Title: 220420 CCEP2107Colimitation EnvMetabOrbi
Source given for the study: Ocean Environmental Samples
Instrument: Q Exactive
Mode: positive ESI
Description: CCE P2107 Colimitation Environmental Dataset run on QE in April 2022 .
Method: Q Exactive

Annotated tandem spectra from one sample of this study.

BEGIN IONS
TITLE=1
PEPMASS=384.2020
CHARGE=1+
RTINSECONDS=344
101.0599 12 C5H9O2+
113.0598 100 C6H9O2+
117.0548 47 C5H9O3+
243.1382 9 C16H19O2+
275.1285 8 C16H19O4+
285.1491 11 C18H21O3+
289.1078 9 C16H17O5+
289.1441 10 C17H21O4+
303.1234 12 C17H19O5+
303.1598 19 C18H23O4+
321.1340 14 C17H21O6+
321.1707 10 C18H25O5+
331.1550 20 C19H23O5+
335.1129 8
349.1284 23
349.1660 31 C19H25O6+
367.1391 19
367.1768 18
END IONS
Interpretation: C19H30NO7+; most likely C19H26O7 as [M+NH4]+. No structure assigned.

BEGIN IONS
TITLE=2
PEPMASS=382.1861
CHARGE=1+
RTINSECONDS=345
241.1228 20 C16H17O2+
255.1385 22 C17H19O2+
269.1176 17 C17H17O3+
273.1488 19 C17H21O3+
283.1334 24 C18H19O3+
287.1283 29 C17H19O4+
301.1437 58 C18H21O4+
305.1387 21 C17H21O5+
319.1544 49 C18H23O5+
329.1385 48 C19H21O5+
329.1754 23
333.1339 16 C18H21O6+
347.1127 19
347.1495 100 C19H23O6+
347.1867 32
365.1600 97 C19H25O7+
365.1980 18
382.1831 22 C19H28NO7+ precursor
END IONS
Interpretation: Ion formula C19H28NO7+; adduct and structure open.

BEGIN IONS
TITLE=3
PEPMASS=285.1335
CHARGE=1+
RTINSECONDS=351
105.0701 11 C8H9+
119.0858 11 C9H11+
135.0806 10 C9H11O+
147.0806 16 C10H11O+
149.0963 13 C10H13O+
151.0756 25 C9H11O2+
165.0914 17 C10H13O2+
175.0757 13 C11H11O2+
179.0705 97 C10H11O3+
179.1054 9
193.0863 39 C11H13O3+
207.1018 25 C12H15O3+
221.0813 36 C12H13O4+
225.1124 100 C12H17O4+
235.0967 10 C13H15O4+
239.0916 23 C12H15O5+
253.1074 98 C13H17O5+
267.1228 9 C14H19O5+
END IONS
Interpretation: C14H21O6+; most likely C14H20O6 as [M+H]+. No structure assigned.

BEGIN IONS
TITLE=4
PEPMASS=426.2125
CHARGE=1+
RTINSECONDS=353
225.9994 32
285.1487 29 C18H21O3+
299.1642 27 C19H23O3+
313.1440 32 C19H21O4+
317.1388 25 C18H21O5+
327.1595 46 C20H23O4+
331.1176 27 C18H19O6+
331.1546 36 C19H23O5+
345.1332 37 C19H21O6+
345.1704 59 C20H25O5+
359.1497 30 C20H23O6+
363.1438 39 C19H23O7+
363.1813 36 C20H27O6+
373.1650 58 C21H25O6+
391.1372 58
391.1762 100 C21H27O7+
409.1476 41
409.1866 50 C21H29O8+
END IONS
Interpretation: Ion formula C21H32NO8+; adduct and structure open.

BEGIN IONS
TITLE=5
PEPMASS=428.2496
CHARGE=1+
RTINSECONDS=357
101.0599 13 C5H9O2+
103.0391 31 C4H7O3+
113.0599 100 C6H9O2+
117.0548 58 C5H9O3+
287.1284 10
315.1236 11
329.1386 9
333.1339 16
347.1497 16
361.1291 10
365.1609 13
375.1439 14
375.1824 11
379.1393 11
393.1549 27
393.1942 12
410.2285 43
411.1624 13
END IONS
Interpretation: C18H38NO10+; most likely C18H34O10 as [M+NH4]+. No structure assigned.

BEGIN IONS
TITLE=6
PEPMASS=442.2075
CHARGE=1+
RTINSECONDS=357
117.0548 58 C5H9O3+
141.0912 100 C8H13O2+
283.1335 10 C18H19O3+
301.1442 13 C18H21O4+
315.1602 12 C19H23O4+
329.1390 17 C19H21O5+
333.1340 10 C18H21O6+
343.1550 16 C20H23O5+
347.1501 16 C19H23O6+
361.1653 21 C20H25O6+
362.1887 42
365.1609 10 C19H25O7+
375.1446 14 C20H23O7+
379.1768 13 C20H27O7+
389.1604 24 C21H25O7+
393.1581 13
407.1714 37 C21H27O8+
425.1844 16
END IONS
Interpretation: C21H32NO9+; most likely C21H28O9 as [M+NH4]+. No structure assigned.

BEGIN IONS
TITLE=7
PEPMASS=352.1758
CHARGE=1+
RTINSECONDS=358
215.1073 11 C14H15O2+
229.1228 17 C15H17O2+
243.1383 18 C16H19O2+
246.0938 19
257.1179 14 C16H17O3+
260.1300 15
271.1340 34 C17H19O3+
275.1290 14 C16H19O4+
289.1445 46 C17H21O4+
299.1286 19 C18H19O4+
299.1652 13
317.1396 64 C18H21O5+
317.1758 26
320.1533 21
334.1677 20
335.1501 99 C18H23O6+
335.1864 23
352.1769 100 C18H26NO6+ precursor
END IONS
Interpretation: Ion formula C18H26NO6+; adduct and structure open.

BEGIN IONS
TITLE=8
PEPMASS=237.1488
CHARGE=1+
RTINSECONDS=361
93.0700 3 C7H9+
99.0442 4 C5H7O2+
107.0856 3 C8H11+
109.0649 4 C7H9O+
119.0857 3 C9H11+
121.0649 5 C8H9O+
131.0857 4 C10H11+
133.1013 3 C10H13+
135.0805 5 C9H11O+
137.0598 5 C8H9O2+
139.0755 3 C8H11O2+
159.1170 27 C12H15+
163.0755 9 C10H11O2+
173.1327 3 C13H17+
177.1275 9 C12H17O+
181.0860 15 C10H13O3+
219.1381 9 C14H19O2+
237.1488 100 C14H21O3+ precursor
END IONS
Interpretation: C14H21O3+; most likely C14H20O3 as [M+H]+. No structure assigned.

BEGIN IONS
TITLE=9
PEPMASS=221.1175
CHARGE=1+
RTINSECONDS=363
85.0286 14 C4H5O2+
95.0857 22 C7H11+
97.1014 5 C7H13+
105.0700 6 C8H9+
119.0857 6 C9H11+
121.0650 13 C8H9O+
133.1014 10 C10H13+
135.0804 7 C9H11O+
137.0600 13 C8H9O2+
137.0963 100 C9H13O+
147.0442 25 C9H7O2+
161.0600 6 C10H9O2+
161.0962 18 C11H13O+
163.0755 50 C10H11O2+
175.1120 17 C12H15O+
179.1068 9 C11H15O2+
203.1060 12 C13H15O2+
221.1172 77 C13H17O3+ precursor
END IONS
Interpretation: Ion formula C13H17O3+; adduct and structure open.

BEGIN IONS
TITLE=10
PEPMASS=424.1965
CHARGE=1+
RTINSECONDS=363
283.1332 27 C18H19O3+
297.1487 24 C19H21O3+
301.1437 27 C18H21O4+
311.1276 22 C19H19O4+
315.1596 24 C19H23O4+
325.1435 29 C20H21O4+
329.1386 34 C19H21O5+
343.1543 56 C20H23O5+
343.1915 19
347.1498 25 C19H23O6+
357.1335 21 C20H21O6+
361.1650 53 C20H25O6+
371.1487 42 C21H23O6+
371.1865 30
375.1452 28 C20H23O7+
389.1597 100 C21H25O7+
389.1985 27
407.1700 81 C21H27O8+
END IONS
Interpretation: C21H30NO8+; most likely C21H26O8 as [M+NH4]+. No structure assigned.

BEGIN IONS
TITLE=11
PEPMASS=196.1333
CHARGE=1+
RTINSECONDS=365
105.0700 3
107.0856 2
122.0964 2
133.0650 2
150.0915 10 C9H12NO+
150.1277 3
152.1070 2
178.1228 100 C11H16NO+
196.1333 79 C11H18NO2+ precursor
END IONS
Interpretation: Ion formula C11H18NO2+; adduct and structure open.

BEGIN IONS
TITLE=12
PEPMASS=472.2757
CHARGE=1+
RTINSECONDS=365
89.0599 8 C4H9O2+
101.0599 15 C5H9O2+
103.0391 16 C4H7O3+
113.0598 100 C6H9O2+
117.0548 85 C5H9O3+
133.0861 7 C6H13O3+
145.0862 12 C7H13O3+
161.0811 8 C7H13O4+
299.1275 4
359.1491 6
373.1652 5
377.1618 5
391.1792 6
405.1547 5
419.1670 8
423.1649 4
437.1849 9
472.2793 6 C20H42NO11+ precursor
END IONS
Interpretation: C20H42NO11+; most likely C20H38O11 as [M+NH4]+. No structure assigned.
Chance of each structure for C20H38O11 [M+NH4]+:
0.09 CCOC(=O)CCOCCOCCOCCOCCOCCOCCOCC(=O)OC
0.04 COC(=O)CCOCCOCCOCCOCCOCCOCCOCCC(=O)OC
0.87 not listed

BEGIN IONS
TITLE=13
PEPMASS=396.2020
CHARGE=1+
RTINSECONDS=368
105.0700 33 C8H9+
119.0856 23 C9H11+
151.0755 25 C9H11O2+
247.1890 29
255.1381 22 C17H19O2+
269.1537 21 C18H21O2+
283.1331 18 C18H19O3+
297.1488 23 C19H21O3+
301.1436 28 C18H21O4+
315.1229 19 C18H19O5+
315.1594 53 C19H23O4+
333.1328 20 C18H21O6+
333.1703 48 C19H25O5+
343.1543 52 C20H23O5+
361.1270 36
361.1650 100 C20H25O6+
379.1372 32
379.1761 88 C20H27O7+
END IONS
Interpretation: C20H30NO7+; most likely C20H26O7 as [M+NH4]+. No structure assigned.

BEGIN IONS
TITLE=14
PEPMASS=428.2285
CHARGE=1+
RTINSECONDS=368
89.0598 21 C4H9O2+
99.0442 9 C5H7O2+
133.0860 20 C6H13O3+
155.1068 100 C9H15O2+
287.1282 10
315.1230 11 C18H19O5+
333.1335 14 C18H21O6+
347.1494 16 C19H23O6+
347.1865 9 C20H27O5+
351.1440 10 C18H23O7+
361.1282 11
365.1600 13 C19H25O7+
375.1433 13
375.1819 13 C21H27O6+
379.1372 12
393.1543 25
393.1930 13
411.1610 13
END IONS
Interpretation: C21H34NO8+; most likely C21H30O8 as [M+NH4]+. No structure assigned.

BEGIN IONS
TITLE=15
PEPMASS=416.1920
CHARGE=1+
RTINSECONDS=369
243.1022 34
261.1126 34
275.1279 39 C16H19O4+
289.1073 42 C16H17O5+
303.1228 58 C17H19O5+
303.1597 33 C18H23O4+
317.1386 33 C18H21O5+
321.1337 60 C17H21O6+
335.1490 51 C18H23O6+
339.1441 45 C17H23O7+
349.1284 60 C18H21O7+
353.1596 47 C18H25O7+
363.1431 52 C19H23O7+
363.1817 40
367.1388 59 C18H23O8+
381.1539 100 C19H25O8+
381.1926 42
399.1634 39
END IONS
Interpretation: Ion formula C19H30NO9+; adduct and structure open.

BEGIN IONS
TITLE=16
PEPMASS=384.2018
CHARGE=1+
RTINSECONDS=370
117.0547 37 C5H9O3+
117.0911 100 C6H13O2+
175.1331 41 C9H19O3+
243.1382 15 C16H19O2+
271.1335 16 C17H19O3+
285.1491 16 C18H21O3+
289.1441 19 C17H21O4+
293.1391 15 C16H21O5+
303.1600 28 C18H23O4+
317.1393 16 C18H21O5+
321.1339 17 C17H21O6+
321.1704 19 C18H25O5+
331.1549 32 C19H23O5+
349.1279 24
349.1656 54 C19H25O6+
367.1382 21
367.1761 39 C19H27O7+
367.2691 29
END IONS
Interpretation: C19H30NO7+; most likely C19H26O7 as [M+NH4]+. No structure assigned.

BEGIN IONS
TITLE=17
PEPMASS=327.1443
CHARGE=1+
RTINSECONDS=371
129.0548 31 C6H9O3+
161.0963 29 C11H13O+
171.0806 38 C12H11O+
175.0756 32 C11H11O2+
189.0913 62 C12H13O2+
199.0757 42 C13H11O2+
207.1015 30 C12H15O3+
217.0864 100 C13H13O3+
231.1019 32 C14H15O3+
235.0966 66 C13H15O4+
237.1125 28 C13H17O4+
245.0813 62 C14H13O4+
249.1122 46 C14H17O4+
253.1068 34 C13H17O5+
263.0919 24 C14H15O5+
267.1236 45 C14H19O5+
277.1070 39 C15H17O5+
295.1177 76 C15H19O6+
END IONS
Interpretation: Ion formula C16H23O7+; adduct and structure open.

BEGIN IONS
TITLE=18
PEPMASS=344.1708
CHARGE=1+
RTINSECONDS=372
129.0549 19 C6H9O3+
189.0912 28 C12H13O2+
199.0756 19 C13H11O2+
207.1019 17 C12H15O3+
217.0863 56 C13H13O3+
231.1021 25 C14H15O3+
235.0968 48 C13H15O4+
237.1121 20 C13H17O4+
245.0813 41 C14H13O4+
249.1125 44 C14H17O4+
253.1072 24 C13H17O5+
267.1230 53 C14H19O5+
277.1068 40 C15H17O5+
281.1385 28 C15H21O5+
295.1180 96 C15H19O6+
309.1336 47 C16H21O6+
313.1285 18 C15H21O7+
327.1443 100 C16H23O7+
END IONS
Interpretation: C16H26NO7+; most likely C16H22O7 as [M+NH4]+. No structure assigned.

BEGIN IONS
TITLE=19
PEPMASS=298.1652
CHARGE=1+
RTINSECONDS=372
121.0649 4
135.0807 6 C9H11O+
151.0756 11 C9H11O2+
175.1120 5 C12H15O+
189.1275 6 C13H17O+
194.1176 8 C11H16NO2+
203.1070 6 C13H15O2+
217.1227 31 C14H17O2+
221.1172 6 C13H17O3+
224.0928 4 C11H14NO4+
224.1281 7 C12H18NO3+
235.1331 22 C14H19O3+
245.1174 6 C15H17O3+
263.1283 56 C15H19O4+
263.1628 4
266.1393 8 C14H20NO4+
281.1388 100 C15H21O5+
298.1671 5 C15H24NO5+ precursor
END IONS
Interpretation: C15H24NO5+; most likely C15H20O5 as [M+NH4]+. No structure assigned.

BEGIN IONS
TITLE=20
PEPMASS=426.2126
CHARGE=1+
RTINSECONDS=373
99.0442 25 C5H7O2+
271.1331 25
285.1487 28 C18H21O3+
313.1439 40 C19H21O4+
327.1595 33 C20H23O4+
331.1173 25 C18H19O6+
331.1545 39 C19H23O5+
345.1703 59 C20H25O5+
349.1655 25 C19H25O6+
359.1494 35 C20H23O6+
363.1434 30 C19H23O7+
363.1814 38 C20H27O6+
373.1649 63 C21H25O6+
377.1606 31 C20H25O7+
391.1366 40
391.1759 100 C21H27O7+
409.1469 34
409.1865 51 C21H29O8+
END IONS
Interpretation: C21H32NO8+; most likely C21H28O8 as [M+NH4]+. No structure assigned.

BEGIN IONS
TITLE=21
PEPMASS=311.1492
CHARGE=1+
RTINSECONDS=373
83.0494 13 C5H7O+
97.0648 11 C6H9O+
137.0600 10 C8H9O2+
159.1170 11 C12H15+
173.0963 13 C12H13O+
177.1274 13 C12H17O+
187.1120 18 C13H15O+
191.1069 17 C12H15O2+
205.1226 43 C13H17O2+
215.1071 23 C14H15O2+
233.1175 85 C14H17O3+
247.1330 14 C15H19O3+
251.1278 14 C14H19O4+
261.1125 14 C15H17O4+
265.1438 100 C15H21O4+
279.1237 11 C15H19O5+
293.1388 17 C16H21O5+
311.1494 37 C16H23O6+ precursor
END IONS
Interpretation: C16H23O6+; most likely C16H22O6 as [M+H]+. No structure assigned.

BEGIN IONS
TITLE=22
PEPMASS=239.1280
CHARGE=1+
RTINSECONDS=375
85.0286 74 C4H5O2+
95.0857 46 C7H11+
97.0650 38 C6H9O+
107.0857 48 C8H11+
121.0649 24 C8H9O+
125.0963 100 C8H13O+
137.0963 91 C9H13O+
139.0755 37 C8H11O2+
153.0912 25 C9H13O2+
155.1068 22 C9H15O2+
161.0964 50 C11H13O+
163.0756 37 C10H11O2+
179.1068 73 C11H15O2+
193.1226 26 C12H17O2+
197.1174 30 C11H17O3+
203.1067 31 C13H15O2+
221.1176 80 C13H17O3+
239.1279 77 C13H19O4+ precursor
END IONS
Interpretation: C13H19O4+; most likely C13H18O4 as [M+H]+. No structure assigned.

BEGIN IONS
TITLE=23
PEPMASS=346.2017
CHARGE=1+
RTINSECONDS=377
93.0701 1
95.0856 22 C7H11+
105.0700 2 C8H9+
118.0500 9 C4H8NO3+
119.0493 3 C8H7O+
133.0649 4 C9H9O+
135.0804 3 C9H11O+
155.0856 3 C12H11+
169.1014 14 C13H13+
173.0962 2
187.1122 1
211.1484 8 C16H19+
229.1591 56 C16H21O+
231.1382 2 C15H19O2+
269.1384 2
279.1228 1
302.1752 2 C18H24NO3+
346.2018 100 C20H28NO4+ precursor
END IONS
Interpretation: Ion formula C20H28NO4+; adduct and structure open.

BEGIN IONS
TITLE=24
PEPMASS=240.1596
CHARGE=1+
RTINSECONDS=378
83.0494 7 C5H7O+
93.0700 5 C7H9+
95.0856 6 C7H11+
111.0806 11 C7H11O+
113.0598 4 C6H9O2+
121.0650 5 C8H9O+
123.0806 10 C8H11O+
125.0963 3
139.0755 17 C8H11O2+
149.0599 13
163.1120 3
165.0913 4 C10H13O2+
167.0705 7 C9H11O3+
177.1276 11 C12H17O+
181.1227 3
205.1226 29 C13H17O2+
223.1332 100 C13H19O3+
240.1593 19 C13H22NO3+ precursor
END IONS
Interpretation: Ion formula C13H22NO3+; adduct and structure open.

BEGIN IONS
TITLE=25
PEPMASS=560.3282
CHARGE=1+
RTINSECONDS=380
87.0442 3
89.0600 9 C4H9O2+
99.0442 2
101.0599 20 C5H9O2+
103.0390 2
109.0651 2
113.0599 70 C6H9O2+
117.0548 100 C5H9O3+
133.0861 7 C6H13O3+
145.0862 16 C7H13O3+
157.0865 2
161.0813 10 C7H13O4+
560.3337 5 C24H50NO13+ precursor
END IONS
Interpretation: C24H50NO13+; most likely C24H46O13 as [M+NH4]+. No structure assigned. Class: Carboxylic acids and derivatives.
Chance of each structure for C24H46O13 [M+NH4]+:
0.37 CCOC(=O)CCOCCOCCOCCOCCOCCOCCOCCOCCOCC(=O)OC
0.13 COC(=O)CCOCCOCCOCCOCCOCCOCCOCCOCCOCCC(=O)OC
0.08 CCOC(=O)CCOCCOCCOCCOCCOCCOCCOCCOCCOCCC(=O)O
0.42 not listed

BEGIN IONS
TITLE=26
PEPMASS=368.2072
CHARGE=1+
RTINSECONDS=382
245.1179 22
259.1335 19 C16H19O3+
259.1695 21 C17H23O2+
269.1536 21 C18H21O2+
273.1124 22 C16H17O4+
273.1485 19 C17H21O3+
287.1282 28 C17H19O4+
287.1642 53 C18H23O3+
291.1229 26 C16H19O5+
305.1385 38 C17H21O5+
305.1752 46 C18H25O4+
315.1593 60 C19H23O4+
319.1177 20
333.1332 53
333.1701 100 C19H25O5+
351.1436 67
351.1811 74 C19H27O6+
368.2090 18 C19H30NO6+ precursor
END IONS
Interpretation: C19H30NO6+; most likely C19H26O6 as [M+NH4]+. No structure assigned.

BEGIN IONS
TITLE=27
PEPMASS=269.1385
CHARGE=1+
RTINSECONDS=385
95.0493 11 C6H7O+
107.0857 11 C8H11+
125.0598 19 C7H9O2+
127.0755 20 C7H11O2+
135.0806 17 C9H11O+
141.0548 14 C7H9O3+
149.0964 15 C10H13O+
151.1120 11 C10H15O+
163.0756 24 C10H11O2+
177.0912 29 C11H13O2+
191.1068 21 C12H15O2+
194.0966 19
195.1017 26 C11H15O3+
205.0863 25 C12H13O3+
209.1174 46 C12H17O3+
223.1326 10 C13H19O3+
237.1130 100 C13H17O4+
251.1283 11 C14H19O4+
END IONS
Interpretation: C14H21O5+; most likely C14H20O5 as [M+H]+. No structure assigned.

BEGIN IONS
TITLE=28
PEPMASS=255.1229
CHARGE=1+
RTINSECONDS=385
107.0857 2
121.0650 15 C8H9O+
131.0857 3
135.0806 41 C9H11O+
149.0963 4
155.1067 3
159.0806 4
163.0756 7 C10H11O2+
177.0914 8 C11H13O2+
181.0861 64 C10H13O3+
187.0756 3
195.1018 100 C11H15O3+
205.0864 3
209.1172 8 C12H17O3+
223.0968 4
237.1119 3
237.1484 4
255.1198 5
END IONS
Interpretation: C13H19O5+; most likely C13H18O5 as [M+H]+. No structure assigned.

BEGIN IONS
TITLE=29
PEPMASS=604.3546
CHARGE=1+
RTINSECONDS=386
87.0442 2
89.0599 9 C4H9O2+
101.0598 20 C5H9O2+
113.0598 56 C6H9O2+
117.0547 100 C5H9O3+
133.0861 6 C6H13O3+
145.0861 18 C7H13O3+
157.0866 2
161.0812 9 C7H13O4+
604.3567 5 C26H54NO14+ precursor
END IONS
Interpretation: C26H54NO14+; most likely C26H50O14 as [M+NH4]+. No structure assigned.
Chance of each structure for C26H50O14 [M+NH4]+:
0.12 COC(=O)CCOCCOCCOCCOCCOCCOCCOCCOCCOCCOCCC(=O)OC
0.09 CCOC(=O)CCOCCOCCOCCOCCOCCOCCOCCOCCOCCOCC(=O)OC
0.03 COC(=O)COCCOCCOCCOCCOCCOCCOCCOCCOCCOCCOCC1CO1 (in silico)
0.76 not listed
